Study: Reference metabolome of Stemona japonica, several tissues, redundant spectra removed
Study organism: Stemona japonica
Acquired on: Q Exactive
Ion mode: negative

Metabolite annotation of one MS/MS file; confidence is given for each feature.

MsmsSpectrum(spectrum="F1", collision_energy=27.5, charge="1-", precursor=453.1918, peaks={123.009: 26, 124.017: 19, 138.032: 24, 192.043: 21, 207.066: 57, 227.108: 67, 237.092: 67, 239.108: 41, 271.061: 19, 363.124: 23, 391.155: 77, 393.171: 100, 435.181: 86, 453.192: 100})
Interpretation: Ion formula C26H29O7-; adduct and structure open. Estimated probability 0.96.

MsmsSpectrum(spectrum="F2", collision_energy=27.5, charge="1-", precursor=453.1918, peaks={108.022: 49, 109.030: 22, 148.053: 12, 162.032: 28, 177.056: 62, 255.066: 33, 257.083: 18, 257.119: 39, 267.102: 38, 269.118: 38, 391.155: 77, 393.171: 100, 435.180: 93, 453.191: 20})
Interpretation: Ion formula C26H29O7-; adduct and structure open. Estimated probability 0.98.

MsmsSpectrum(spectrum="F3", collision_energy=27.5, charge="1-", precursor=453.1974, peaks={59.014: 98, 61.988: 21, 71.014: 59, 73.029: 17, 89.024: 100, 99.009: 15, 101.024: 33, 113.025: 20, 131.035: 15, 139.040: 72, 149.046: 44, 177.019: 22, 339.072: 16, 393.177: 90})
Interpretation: Ion formula C19H33O12-; adduct and structure open. Class: Fatty Acyls. Estimated probability 1.00.

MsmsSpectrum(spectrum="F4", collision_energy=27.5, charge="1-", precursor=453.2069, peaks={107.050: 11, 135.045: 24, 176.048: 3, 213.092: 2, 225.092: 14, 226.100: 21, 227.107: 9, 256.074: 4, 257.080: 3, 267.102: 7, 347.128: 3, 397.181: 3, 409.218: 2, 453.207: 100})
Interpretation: Ion formula C30H29O4-; adduct and structure open. Estimated probability 0.99.

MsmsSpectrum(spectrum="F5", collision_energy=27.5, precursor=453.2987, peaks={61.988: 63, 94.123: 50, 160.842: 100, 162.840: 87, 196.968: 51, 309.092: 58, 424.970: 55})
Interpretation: Unknown.

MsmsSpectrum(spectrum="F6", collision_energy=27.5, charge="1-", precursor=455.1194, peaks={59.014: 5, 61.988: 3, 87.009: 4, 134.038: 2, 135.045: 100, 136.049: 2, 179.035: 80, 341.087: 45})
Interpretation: Fragment formulas: 179.035 C9H7O4-, 135.045 C8H7O2-, 59.014 C2H3O2-. Level 3: related to the [M-H]- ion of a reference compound, O=C(C=Cc1ccc(O)c(O)c1)OC1C(O)C=CC(OC2OC(CO)C(O)C(O)C2O)C1O, with -CH2 (-14.0157 Da). 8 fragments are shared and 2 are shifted. Likely C20H24O12, observed as [M-H]-. The link is tentative.

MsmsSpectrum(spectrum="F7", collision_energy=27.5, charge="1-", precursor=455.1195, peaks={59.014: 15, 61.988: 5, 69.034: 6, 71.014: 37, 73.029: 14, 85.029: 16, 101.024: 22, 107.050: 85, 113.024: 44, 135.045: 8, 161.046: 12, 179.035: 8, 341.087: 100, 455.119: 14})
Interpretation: Ion formula C20H23O12-; adduct and structure open. Estimated probability 0.99.

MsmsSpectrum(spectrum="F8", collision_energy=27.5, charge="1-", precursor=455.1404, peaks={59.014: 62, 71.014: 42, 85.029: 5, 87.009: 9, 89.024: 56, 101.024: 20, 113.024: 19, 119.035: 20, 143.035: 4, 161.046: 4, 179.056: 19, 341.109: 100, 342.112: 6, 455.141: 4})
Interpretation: Ion formula C17H27O14-; adduct and structure open. Estimated probability 0.98.

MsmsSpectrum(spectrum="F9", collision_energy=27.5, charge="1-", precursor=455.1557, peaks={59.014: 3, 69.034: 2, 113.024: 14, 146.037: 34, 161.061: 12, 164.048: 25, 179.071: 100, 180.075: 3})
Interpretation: Likely formula C21H28O11 ([M-H]-, ion C21H27O11-). Estimated probability 0.86.

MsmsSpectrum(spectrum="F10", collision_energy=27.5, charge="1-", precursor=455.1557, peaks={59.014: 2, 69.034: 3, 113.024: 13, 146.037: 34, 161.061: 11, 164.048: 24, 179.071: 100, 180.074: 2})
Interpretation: Likely formula C21H28O11 ([M-H]-, ion C21H27O11-). Estimated probability 0.86.

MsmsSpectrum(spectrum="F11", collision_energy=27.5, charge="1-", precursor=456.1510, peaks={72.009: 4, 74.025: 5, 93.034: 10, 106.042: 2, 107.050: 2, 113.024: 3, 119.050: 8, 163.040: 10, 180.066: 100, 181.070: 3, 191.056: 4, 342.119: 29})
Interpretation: Fragments: 342.119 C15H20NO8-, 180.066 C9H10NO3-. C20H26NO11- fits the precursor and fragments; [M-H]- of C20H27NO11. Structure not assigned.

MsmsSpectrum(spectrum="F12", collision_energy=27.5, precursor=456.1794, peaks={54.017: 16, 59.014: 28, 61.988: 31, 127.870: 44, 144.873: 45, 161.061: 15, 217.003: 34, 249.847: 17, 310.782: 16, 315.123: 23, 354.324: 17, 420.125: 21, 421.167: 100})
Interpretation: Not annotated.

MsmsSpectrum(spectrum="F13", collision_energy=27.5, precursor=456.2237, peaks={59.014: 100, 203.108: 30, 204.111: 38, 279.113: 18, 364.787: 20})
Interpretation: No confident match or formula.

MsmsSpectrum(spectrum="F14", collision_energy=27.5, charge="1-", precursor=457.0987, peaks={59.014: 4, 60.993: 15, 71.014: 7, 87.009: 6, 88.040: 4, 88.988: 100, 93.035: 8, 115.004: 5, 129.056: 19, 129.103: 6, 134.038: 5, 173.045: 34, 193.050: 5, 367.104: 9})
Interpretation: Assigned ions: 173.045 C7H9O5-, 129.056 C6H9O3-, 88.988 C2HO4-, 60.993 CHO3-. Ion formula probably C19H21O13-. Estimated probability 0.82.

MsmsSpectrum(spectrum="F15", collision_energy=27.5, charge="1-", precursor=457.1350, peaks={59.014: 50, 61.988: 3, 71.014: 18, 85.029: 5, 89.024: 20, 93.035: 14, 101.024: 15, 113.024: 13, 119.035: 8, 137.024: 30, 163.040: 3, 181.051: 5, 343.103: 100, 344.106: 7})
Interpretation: Likely formula C20H26O12 ([M-H]-, ion C20H25O12-). Estimated probability 0.81.

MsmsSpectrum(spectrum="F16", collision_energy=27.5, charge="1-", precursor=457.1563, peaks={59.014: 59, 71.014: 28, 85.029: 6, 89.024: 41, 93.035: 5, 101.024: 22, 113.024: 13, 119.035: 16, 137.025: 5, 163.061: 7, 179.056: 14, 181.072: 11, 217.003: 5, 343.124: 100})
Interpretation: Ion formula C17H29O14-; adduct and structure open. Estimated probability 0.93.

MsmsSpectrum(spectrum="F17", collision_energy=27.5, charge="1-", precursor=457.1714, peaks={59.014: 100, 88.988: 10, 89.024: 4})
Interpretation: Likely formula C21H30O11 ([M-H]-, ion C21H29O11-). Estimated probability 0.87.

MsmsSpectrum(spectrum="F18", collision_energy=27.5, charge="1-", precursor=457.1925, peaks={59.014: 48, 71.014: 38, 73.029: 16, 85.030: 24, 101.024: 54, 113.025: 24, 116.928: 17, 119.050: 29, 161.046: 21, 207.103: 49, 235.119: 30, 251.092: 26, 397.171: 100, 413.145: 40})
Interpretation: Fragment formulas: 397.171 C16H29O11-, 207.103 C12H15O3-, 101.024 C4H5O3-. Ion formula C18H33O13-; adduct and structure open. Estimated probability 0.98.

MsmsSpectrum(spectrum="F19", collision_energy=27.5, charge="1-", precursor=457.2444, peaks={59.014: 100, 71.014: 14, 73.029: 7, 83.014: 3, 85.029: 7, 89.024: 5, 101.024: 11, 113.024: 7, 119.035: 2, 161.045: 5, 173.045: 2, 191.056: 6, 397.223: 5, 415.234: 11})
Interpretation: Level 3: related to the [M+HCOO]- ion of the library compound, CC1=CC2C(CC1OC1OC(CO)C(O)C(O)C1O)C(C)CC(=O)C2C(C)C, with +CH2 (+14.0157 Da). 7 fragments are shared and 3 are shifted. That gives C22H36O7 ([M+HCOO]-). Likely change: one more CH2 (methylated form or homolog). The formula is firmer than the structure.

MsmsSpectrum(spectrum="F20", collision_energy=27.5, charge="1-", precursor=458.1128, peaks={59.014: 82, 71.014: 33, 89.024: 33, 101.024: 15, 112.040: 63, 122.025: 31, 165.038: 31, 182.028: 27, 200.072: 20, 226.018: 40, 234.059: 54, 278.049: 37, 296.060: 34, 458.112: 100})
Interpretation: C19H24NO10S- fits the precursor and fragments; [M-H]- of C19H25NO10S. Structure not assigned.

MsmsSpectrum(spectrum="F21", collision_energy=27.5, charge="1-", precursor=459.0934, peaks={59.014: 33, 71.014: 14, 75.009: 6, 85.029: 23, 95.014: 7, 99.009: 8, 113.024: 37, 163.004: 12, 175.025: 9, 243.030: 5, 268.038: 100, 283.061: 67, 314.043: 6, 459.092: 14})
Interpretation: Likely formula C22H20O11 ([M-H]-, ion C22H19O11-). Estimated probability 0.98.
Ranked candidates for C22H20O11 [M-H]-: Wogonoside, COc1c(OC2OC(C(=O)O)C(O)C(O)C2O)cc(O)c2c(=O)cc(-c3ccccc3)oc12, p=20%; Oroxyloside, COc1c(OC2OC(C(=O)O)C(O)C(O)C2O)cc2oc(-c3ccccc3)cc(=O)c2c1O, p=9%; COc1c(O)c(OC2OC(C(=O)O)C(O)C(O)C2O)cc2oc(-c3ccccc3)cc(=O)c12, p=4%; something else, p=67%

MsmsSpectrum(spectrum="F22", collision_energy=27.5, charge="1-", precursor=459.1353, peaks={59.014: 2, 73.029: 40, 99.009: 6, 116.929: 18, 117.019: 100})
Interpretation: Peaks explained: 117.019 C4H5O4-, 99.009 C4H3O3-, 73.029 C3H5O2-. Ion formula probably C16H27O15-. Estimated probability 0.76.

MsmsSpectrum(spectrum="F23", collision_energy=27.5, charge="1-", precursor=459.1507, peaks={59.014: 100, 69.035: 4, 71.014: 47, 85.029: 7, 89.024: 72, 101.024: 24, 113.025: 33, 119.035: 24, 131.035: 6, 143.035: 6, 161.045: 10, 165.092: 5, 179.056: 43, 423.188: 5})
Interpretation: Likely formula C20H28O12 ([M-H]-, ion C20H27O12-). Estimated probability 0.94.
Ranked candidates for C20H28O12 [M-H]-: OCC1(O)COC(OCC2OC(OCCc3ccc4c(c3)OCO4)C(O)C(O)C2O)C1O (in silico), p=11%; something else, p=89%

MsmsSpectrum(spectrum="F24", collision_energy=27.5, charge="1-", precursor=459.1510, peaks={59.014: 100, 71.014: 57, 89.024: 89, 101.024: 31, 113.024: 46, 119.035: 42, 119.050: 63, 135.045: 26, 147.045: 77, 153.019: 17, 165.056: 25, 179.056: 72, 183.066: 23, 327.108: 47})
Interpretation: Likely formula C20H28O12 ([M-H]-, ion C20H27O12-). Estimated probability 0.84.

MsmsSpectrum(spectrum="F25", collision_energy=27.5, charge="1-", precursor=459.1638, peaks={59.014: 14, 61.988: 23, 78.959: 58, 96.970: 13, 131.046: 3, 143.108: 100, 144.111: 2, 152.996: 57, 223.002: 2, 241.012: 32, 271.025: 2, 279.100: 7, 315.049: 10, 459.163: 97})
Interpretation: Peaks explained: 143.108 C8H15O2-, 78.959 O3P-. Ion formula C17H32O12P-; adduct and structure open. Estimated probability 0.99.

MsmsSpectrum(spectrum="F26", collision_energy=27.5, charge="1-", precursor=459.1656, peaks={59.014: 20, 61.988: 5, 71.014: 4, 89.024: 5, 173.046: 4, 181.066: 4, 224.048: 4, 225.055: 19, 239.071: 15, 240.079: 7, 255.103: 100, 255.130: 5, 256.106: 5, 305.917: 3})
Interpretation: Likely formula C24H28O9 ([M-H]-, ion C24H27O9-). Estimated probability 0.93.

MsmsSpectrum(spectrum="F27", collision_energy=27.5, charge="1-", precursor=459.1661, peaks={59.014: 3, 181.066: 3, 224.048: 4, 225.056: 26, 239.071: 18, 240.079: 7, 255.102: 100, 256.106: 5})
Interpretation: Fragments: 255.102 C16H15O3-, 239.071 C15H11O3-, 225.056 C14H9O3-. Likely formula C24H28O9 ([M-H]-, ion C24H27O9-). Class: Stilbenes. Estimated probability 0.95.

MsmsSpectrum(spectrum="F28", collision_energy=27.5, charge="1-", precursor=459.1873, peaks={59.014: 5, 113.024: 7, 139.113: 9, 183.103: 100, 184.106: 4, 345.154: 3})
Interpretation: Fragments: 183.103 C10H15O3-, 139.113 C9H15O-, 113.024 C5H5O3-, 59.014 C2H3O2-. Ion formula C21H31O11-; adduct and structure open. Estimated probability 0.99.

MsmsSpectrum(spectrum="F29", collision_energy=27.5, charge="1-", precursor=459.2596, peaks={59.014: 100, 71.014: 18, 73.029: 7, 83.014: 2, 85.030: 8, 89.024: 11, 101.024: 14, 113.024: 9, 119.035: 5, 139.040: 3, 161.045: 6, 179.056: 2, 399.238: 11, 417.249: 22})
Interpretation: Fragments: 417.249 C21H37O8-, 101.024 C4H5O3-, 71.014 C3H3O2-, 59.014 C2H3O2-. Ion formula C23H39O9-; adduct and structure open. Estimated probability 0.93.

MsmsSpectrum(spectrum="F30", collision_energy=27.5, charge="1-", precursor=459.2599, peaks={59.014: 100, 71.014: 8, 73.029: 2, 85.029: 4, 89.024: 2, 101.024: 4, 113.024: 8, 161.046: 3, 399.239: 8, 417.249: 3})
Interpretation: Assigned ions: 399.239 C21H35O7-, 71.014 C3H3O2-, 59.014 C2H3O2-. Likely formula C23H40O9 ([M-H]-, ion C23H39O9-). Estimated probability 0.74.
